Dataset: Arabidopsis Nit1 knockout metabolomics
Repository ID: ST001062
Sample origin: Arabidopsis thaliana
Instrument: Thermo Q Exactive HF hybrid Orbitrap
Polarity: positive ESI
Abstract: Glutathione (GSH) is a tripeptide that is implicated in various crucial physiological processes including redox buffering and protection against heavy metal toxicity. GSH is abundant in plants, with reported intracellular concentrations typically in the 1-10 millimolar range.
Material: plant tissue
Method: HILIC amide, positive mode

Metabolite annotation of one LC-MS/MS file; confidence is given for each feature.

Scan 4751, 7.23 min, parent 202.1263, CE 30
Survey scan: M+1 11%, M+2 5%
202.126 : 10000 precursor
138.128 : 3943 C9H16N+ (CH4OS lost)
93.070 : 1824 C7H9+
65.006 : 917
121.101 : 803 C9H13+ (CH7NOS lost)
82.065 : 602 C5H8N+
96.081 : 581 C6H10N+
79.054 : 558 C6H7+
95.086 : 401 C7H11+
81.070 : 356 C6H9+
156.102 : 246
58.065 : 224
72.081 : 208
Assignment: C10H19NOS, [M+H]+: 9-methanesulfinylnonanenitrile or an isomer (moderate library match). CS(=O)CCCCCCCCC#N

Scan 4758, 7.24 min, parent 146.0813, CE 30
72.081 : 10000 C4H10N+ (C2H2O3 lost)
100.076 : 2615 C5H10NO+ (CH2O2 lost)
112.112 : 2257
61.011 : 2195
82.065 : 2166 C5H8N+ (CH2O2 + H2O lost)
55.055 : 2026 C4H7+ (C2H5NO3 lost)
101.042 : 1602
87.027 : 1315
129.139 : 1208
98.060 : 679 C5H8NO+ (CH4O2 lost)
65.006 : 500
58.065 : 450 C3H8N+ (C3H4O3 lost)
75.092 : 447
Assignment: C6H12NO3+; most likely C6H11NO3 as [M+H]+. No structure assigned. Class: Carboxylic acids and derivatives.
Possible structures for C6H11NO3 [M+H]+ (probability): 3-amino-4-methyl-2-oxopentanoic acid, CC(C)C(N)C(=O)C(=O)O, p=0.10 | 2-formamido-3-methylbutanoic acid, CC(C)C(NC=O)C(=O)O, p=0.06 | something else, p=0.84

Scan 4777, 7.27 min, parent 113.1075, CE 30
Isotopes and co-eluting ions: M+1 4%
113.107 : 10000 precursor
96.081 : 3572 C6H10N+ (NH3 lost)
70.065 : 2493 C4H8N+ (C2H5N lost)
84.081 : 431 C5H10N+ (CH3N lost)
58.065 : 286 C3H8N+ (C3H5N lost)
Assignment: C6H13N2+; most likely C6H12N2 as [M+H]+. No structure assigned.

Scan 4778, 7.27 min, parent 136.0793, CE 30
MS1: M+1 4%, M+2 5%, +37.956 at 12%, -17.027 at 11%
72.081 : 10000 C4H10N+ (CH4OS lost)
119.053 : 1283 C5H11OS+ (NH3 lost)
70.065 : 1067 C4H8N+ (CH6OS lost)
101.042 : 576 C5H9S+ (H2O + NH3 lost)
136.079 : 508 precursor
Assignment: Composition C5H14NOS+; not identified further.

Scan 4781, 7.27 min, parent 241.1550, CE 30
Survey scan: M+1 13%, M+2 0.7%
241.155 : 10000 precursor
196.097 : 144 C10H14NO3+ (C2H7N lost)
58.065 : 92 C3H8N+
128.107 : 91 C7H14NO+
139.915 : 65
84.081 : 54 C5H10N+
Assignment: Tentative composition C12H21N2O3+.

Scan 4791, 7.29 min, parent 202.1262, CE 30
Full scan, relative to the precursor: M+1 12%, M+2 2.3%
202.126 : 10000 precursor
138.128 : 3933 C9H16N+ (CH4OS lost)
93.070 : 1593 C7H9+
65.006 : 798
121.101 : 745 C9H13+ (CH7NOS lost)
82.065 : 628 C5H8N+
96.081 : 538 C6H10N+
79.054 : 479 C6H7+
81.070 : 418 C6H9+
95.086 : 404 C7H11+
67.055 : 184
58.066 : 174
72.081 : 170
Assignment: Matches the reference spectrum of 9-methanesulfinylnonanenitrile. Formula C10H19NOS, ion [M+H]+, structure CS(=O)CCCCCCCCC#N. No standard was run, so an isomer is possible.

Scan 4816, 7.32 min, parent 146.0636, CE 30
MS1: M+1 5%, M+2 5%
72.081 : 10000 C4H10N+ (C2H2OS lost)
146.062 : 3738 precursor
82.065 : 2355 C5H8N+ (CH4OS lost)
61.011 : 1981 C2H5S+ (C4H7NO lost)
55.054 : 1952 C4H7+ (C2H5NOS lost)
112.112 : 1787
87.026 : 1667 C4H7S+ (C2H5NO lost)
101.042 : 1589 C5H9S+ (CH3NO lost)
98.060 : 1384 C5H8NO+ (CH4S lost)
65.006 : 787 CH5OS+ (C5H7N lost)
86.060 : 698 C4H8NO+ (C2H4S lost)
58.065 : 610 C3H8N+ (C3H4OS lost)
129.139 : 492
75.092 : 400
Assignment: Composition C6H12NOS+; not identified further.

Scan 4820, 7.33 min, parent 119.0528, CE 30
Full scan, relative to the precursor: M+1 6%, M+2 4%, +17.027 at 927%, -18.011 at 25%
119.053 : 10000 precursor
55.055 : 6826 C4H7+ (CH4OS lost)
65.006 : 1111 CH5OS+ (C4H6 lost)
91.021 : 563 C3H7OS+ (C2H4 lost)
62.990 : 330 CH3OS+ (C4H8 lost)
Assignment: Composition C5H11OS+; not identified further.
